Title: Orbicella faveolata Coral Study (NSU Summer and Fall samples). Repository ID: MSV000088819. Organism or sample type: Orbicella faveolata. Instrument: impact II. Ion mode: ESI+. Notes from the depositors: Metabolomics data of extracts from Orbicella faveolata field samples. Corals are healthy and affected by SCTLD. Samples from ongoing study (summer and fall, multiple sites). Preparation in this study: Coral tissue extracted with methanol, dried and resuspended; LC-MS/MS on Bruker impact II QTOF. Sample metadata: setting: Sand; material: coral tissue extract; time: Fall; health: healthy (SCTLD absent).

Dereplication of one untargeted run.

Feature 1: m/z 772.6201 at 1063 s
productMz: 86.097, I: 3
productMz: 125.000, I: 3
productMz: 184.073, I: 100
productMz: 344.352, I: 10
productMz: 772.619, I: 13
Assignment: Likely formula C44H86NO7P ([M+H]+, ion C44H87NO7P+). Likely class: Glycerophospholipids.
Peaks:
- 772.619 C44H87NO7P+ precursor
- 344.352 C21H46NO2+
- 184.073 C5H15NO4P+

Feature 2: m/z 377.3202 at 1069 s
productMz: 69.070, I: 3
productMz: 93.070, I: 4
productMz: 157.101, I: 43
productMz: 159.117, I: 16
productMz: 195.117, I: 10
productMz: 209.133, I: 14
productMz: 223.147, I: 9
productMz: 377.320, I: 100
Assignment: Ion formula C28H41+; adduct and structure open.
Peaks:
- 377.320 C28H41+ precursor
- 223.147 C17H19+
- 209.133 C16H17+
- 195.117 C15H15+
- 159.117 C12H15+
- 157.101 C12H13+
- 93.070 C7H9+
- 69.070 C5H9+
Candidates, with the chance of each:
- 0.14 Cc1c2c(cc3c1CCC1(C)C3CCC1C(C)C=CC(C)C(C)C)CCC=C2 as [M+H]+
- 0.05 Cc1c2c(cc3c1CCC1(C)C3CCC1C(C)C=CC(C)C(C)C)CC(O)CC2 as [M+H-H2O]+
- 0.04 Cc1c2c(cc3c1CCC1(C)C(C(C)CCC(C)C(C)C)CC(O)C31O)CCCC2 as [M+H-2H2O]+
- 0.77 none of these

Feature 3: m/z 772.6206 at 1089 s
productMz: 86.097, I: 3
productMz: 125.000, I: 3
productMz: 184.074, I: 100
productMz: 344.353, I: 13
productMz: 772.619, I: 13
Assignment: Likely formula C44H86NO7P ([M+H]+, ion C44H87NO7P+). Likely class: Glycerophospholipids.
Peaks:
- 772.619 C44H87NO7P+ precursor
- 344.353 C21H46NO2+
- 184.074 C5H15NO4P+

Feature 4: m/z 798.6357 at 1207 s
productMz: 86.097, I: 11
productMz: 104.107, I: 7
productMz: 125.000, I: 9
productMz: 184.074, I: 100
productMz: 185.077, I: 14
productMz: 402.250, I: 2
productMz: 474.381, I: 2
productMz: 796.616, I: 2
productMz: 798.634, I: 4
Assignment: Level 3: PC O-38:3 | C46H88NO7P | [M+H]+.
Peaks:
- 798.634 C46H89NO7P+ precursor
- 184.074 C5H15NO4P+
- 125.000 C2H6O4P+
- 104.107 C5H14NO+
- 86.097 C5H12N+

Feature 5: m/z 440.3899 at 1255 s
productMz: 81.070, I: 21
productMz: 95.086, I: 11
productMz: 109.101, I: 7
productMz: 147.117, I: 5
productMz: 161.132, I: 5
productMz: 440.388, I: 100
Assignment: Ion formula C30H50NO+; adduct and structure open.
Peaks:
- 440.388 C30H50NO+ precursor
- 161.132 C12H17+
- 147.117 C11H15+
- 109.101 C8H13+
- 95.086 C7H11+
- 81.070 C6H9+

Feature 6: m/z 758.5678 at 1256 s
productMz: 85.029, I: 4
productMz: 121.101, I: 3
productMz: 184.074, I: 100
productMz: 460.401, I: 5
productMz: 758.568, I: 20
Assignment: Likely formula C42H80NO8P ([M+H]+, ion C42H81NO8P+).
Peaks:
- 758.568 C42H81NO8P+ precursor
- 460.401 C26H54NO5+
- 184.074 C5H15NO4P+
